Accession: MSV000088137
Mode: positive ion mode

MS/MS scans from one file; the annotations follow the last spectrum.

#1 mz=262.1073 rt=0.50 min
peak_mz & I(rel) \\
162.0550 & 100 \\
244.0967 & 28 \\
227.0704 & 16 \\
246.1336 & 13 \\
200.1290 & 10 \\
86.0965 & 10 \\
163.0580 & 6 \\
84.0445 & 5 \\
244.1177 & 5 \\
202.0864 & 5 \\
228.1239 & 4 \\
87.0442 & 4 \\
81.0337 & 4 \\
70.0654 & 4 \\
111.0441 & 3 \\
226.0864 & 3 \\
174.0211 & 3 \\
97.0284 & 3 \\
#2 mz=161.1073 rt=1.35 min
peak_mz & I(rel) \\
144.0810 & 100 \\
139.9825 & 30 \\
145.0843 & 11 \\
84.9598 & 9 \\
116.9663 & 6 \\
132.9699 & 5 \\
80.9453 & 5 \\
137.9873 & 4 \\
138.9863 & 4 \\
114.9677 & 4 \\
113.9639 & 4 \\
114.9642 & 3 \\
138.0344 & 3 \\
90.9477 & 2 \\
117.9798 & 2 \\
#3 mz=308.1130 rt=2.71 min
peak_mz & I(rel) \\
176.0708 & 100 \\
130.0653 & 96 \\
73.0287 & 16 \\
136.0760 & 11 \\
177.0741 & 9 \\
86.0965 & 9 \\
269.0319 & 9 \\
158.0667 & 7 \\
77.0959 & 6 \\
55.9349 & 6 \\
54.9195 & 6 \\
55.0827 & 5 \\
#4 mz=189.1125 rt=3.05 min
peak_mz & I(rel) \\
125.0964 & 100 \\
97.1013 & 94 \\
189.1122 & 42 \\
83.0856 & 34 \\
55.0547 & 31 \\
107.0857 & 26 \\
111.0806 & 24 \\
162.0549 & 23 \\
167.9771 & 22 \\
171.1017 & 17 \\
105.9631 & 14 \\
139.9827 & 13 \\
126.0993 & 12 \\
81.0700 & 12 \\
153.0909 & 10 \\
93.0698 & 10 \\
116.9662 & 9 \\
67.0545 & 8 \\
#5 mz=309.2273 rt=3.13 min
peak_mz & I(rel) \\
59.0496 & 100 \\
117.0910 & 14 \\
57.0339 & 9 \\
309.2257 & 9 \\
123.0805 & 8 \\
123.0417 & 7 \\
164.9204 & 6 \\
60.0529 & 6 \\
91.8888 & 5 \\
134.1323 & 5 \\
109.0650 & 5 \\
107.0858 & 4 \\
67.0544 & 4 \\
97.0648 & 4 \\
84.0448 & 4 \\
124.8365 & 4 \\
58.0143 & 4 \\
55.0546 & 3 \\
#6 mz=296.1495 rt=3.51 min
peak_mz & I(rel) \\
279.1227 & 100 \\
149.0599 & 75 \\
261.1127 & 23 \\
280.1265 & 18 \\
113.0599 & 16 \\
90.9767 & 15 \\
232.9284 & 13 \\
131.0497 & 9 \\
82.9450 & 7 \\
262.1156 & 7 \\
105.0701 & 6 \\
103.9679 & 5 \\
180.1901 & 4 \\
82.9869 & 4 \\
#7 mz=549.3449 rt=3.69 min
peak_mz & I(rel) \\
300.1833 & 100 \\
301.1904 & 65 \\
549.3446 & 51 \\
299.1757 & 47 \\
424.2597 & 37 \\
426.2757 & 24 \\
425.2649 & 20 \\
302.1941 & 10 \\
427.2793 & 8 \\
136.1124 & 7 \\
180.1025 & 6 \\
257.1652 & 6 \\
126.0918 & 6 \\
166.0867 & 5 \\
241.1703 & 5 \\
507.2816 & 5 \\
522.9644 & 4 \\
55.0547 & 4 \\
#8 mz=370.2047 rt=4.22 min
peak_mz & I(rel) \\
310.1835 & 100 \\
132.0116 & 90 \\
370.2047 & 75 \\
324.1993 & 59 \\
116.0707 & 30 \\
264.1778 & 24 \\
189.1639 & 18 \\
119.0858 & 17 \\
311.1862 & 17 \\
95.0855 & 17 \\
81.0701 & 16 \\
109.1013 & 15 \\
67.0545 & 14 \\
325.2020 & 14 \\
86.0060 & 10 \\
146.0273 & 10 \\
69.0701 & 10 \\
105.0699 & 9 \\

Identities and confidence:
1 (262.1073): The ion is C14H16NO4+.
Peak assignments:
  84.0445 C4H6NO+
  87.0442 C4H7O2+
  162.0550 C9H8NO2+
  202.0864 C12H12NO2+ (loss of C2H4O2)
  227.0704 C14H11O3+ (loss of H2O + NH3)
  244.0967 C14H14NO3+ (loss of H2O)
2 (161.1073): C10H13N2+; most likely C10H12N2 as [M+H]+. No structure assigned.
Peak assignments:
  144.0810 C10H10N+ (loss of NH3)
Chance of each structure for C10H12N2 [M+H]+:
  Tryptamine, NCCc1c[nH]c2ccccc12 0.38
  1-(1H-indol-3-yl)ethanamine, CC(N)c1c[nH]c2ccccc12 0.03
  not listed 0.59
3 (308.1130): C15H18NO6+; most likely C15H17NO6 as [M+H]+. No structure assigned. Class: Nucleoside and nucleotide analogues.
Peak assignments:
  73.0287 C3H5O2+
  86.0965 C5H12N+
  130.0653 C9H8N+
  136.0760 C8H10NO+
  176.0708 C10H10NO2+
4 (189.1125): C9H17O4+; most likely C9H16O4 as [M+H]+. No structure assigned.
Peak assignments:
  55.0547 C4H7+
  67.0545 C5H7+
  81.0700 C6H9+
  83.0856 C6H11+
  93.0698 C7H9+ (loss of C2H8O4)
  97.1013 C7H13+ (loss of C2H4O4)
  107.0857 C8H11+ (loss of CH6O4)
  111.0806 C7H11O+ (loss of C2H6O3)
  125.0964 C8H13O+ (loss of CH2O2 + H2O)
  153.0909 C9H13O2+ (loss of 2 H2O)
  171.1017 C9H15O3+ (loss of H2O)
  189.1122 C9H17O4+ precursor
Chance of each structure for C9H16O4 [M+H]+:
  Azelaic acid, O=C(O)CCCCCCCC(=O)O 0.49
  3-ethylheptanedioic acid, CCC(CCCC(=O)O)CC(=O)O 0.03
  3,4-dimethylheptanedioic acid, CC(CCC(=O)O)C(C)CC(=O)O 0.03
  not listed 0.45
5 (309.2273): C15H33O6+; most likely C15H32O6 as [M+H]+. No structure assigned.
Peak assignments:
  57.0339 C3H5O+
  59.0496 C3H7O+
  67.0544 C5H7+
  97.0648 C6H9O+
  107.0858 C8H11+
  109.0650 C7H9O+
  117.0910 C6H13O2+
  123.0805 C8H11O+
  309.2257 C15H33O6+ precursor
Chance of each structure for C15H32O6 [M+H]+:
  PPG (5), CC(O)COC(C)COC(C)COC(C)COC(C)CO 0.28
  CC(O)COCC(C)OC(C)COCC(C)OC(C)CO 0.08
  CC(O)COC(C)COCC(C)OCC(C)OCC(C)O 0.04
  OCCCOCCCOCCCOCCCOCCCO 0.03
  not listed 0.57
6 (296.1495): C15H22NO5+; most likely C15H18O5 as [M+NH4]+. No structure assigned.
Peak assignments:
  105.0701 C8H9+
  113.0599 C6H9O2+
  131.0497 C9H7O+
  149.0599 C9H9O2+
  261.1127 C15H17O4+ (loss of H2O + NH3)
  279.1227 C15H19O5+ (loss of NH3)
Chance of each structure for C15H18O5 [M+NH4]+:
  CC(CC(=O)CC(C)c1ccc(C(=O)O)cc1)C(=O)O (in silico) 0.12
  not listed 0.88
7 (549.3449): C32H45N4O4+; most likely C32H44N4O4 as [M+H]+. No structure assigned.
Peak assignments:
  55.0547 C4H7+
  126.0918 C7H12NO+
  136.1124 C9H14N+
  166.0867 C9H12NO2+
  180.1025 C10H14NO2+
  241.1703 C16H21N2+
  257.1652 C16H21N2O+
  299.1757 C18H23N2O2+
  300.1833 C18H24N2O2+•
  301.1904 C18H25N2O2+
  424.2597 C25H34N3O3+
  426.2757 C25H36N3O3+
  549.3446 C32H45N4O4+ precursor
8 (370.2047): C19H32NO4S+; most likely C19H31NO4S as [M+H]+. No structure assigned.
Peak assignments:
  67.0545 C5H7+
  69.0701 C5H9+
  81.0701 C6H9+
  86.0060 C3H4NS+
  95.0855 C7H11+
  105.0699 C8H9+
  109.1013 C8H13+
  116.0707 C5H10NO2+
  119.0858 C9H11+
  132.0116 C4H6NO2S+
  146.0273 C5H8NO2S+
  189.1639 C14H21+
  264.1778 C16H26NS+
  310.1835 C17H28NO2S+ (loss of C2H4O2)
  324.1993 C18H30NO2S+ (loss of CH2O2)
  370.2047 C19H32NO4S+ precursor
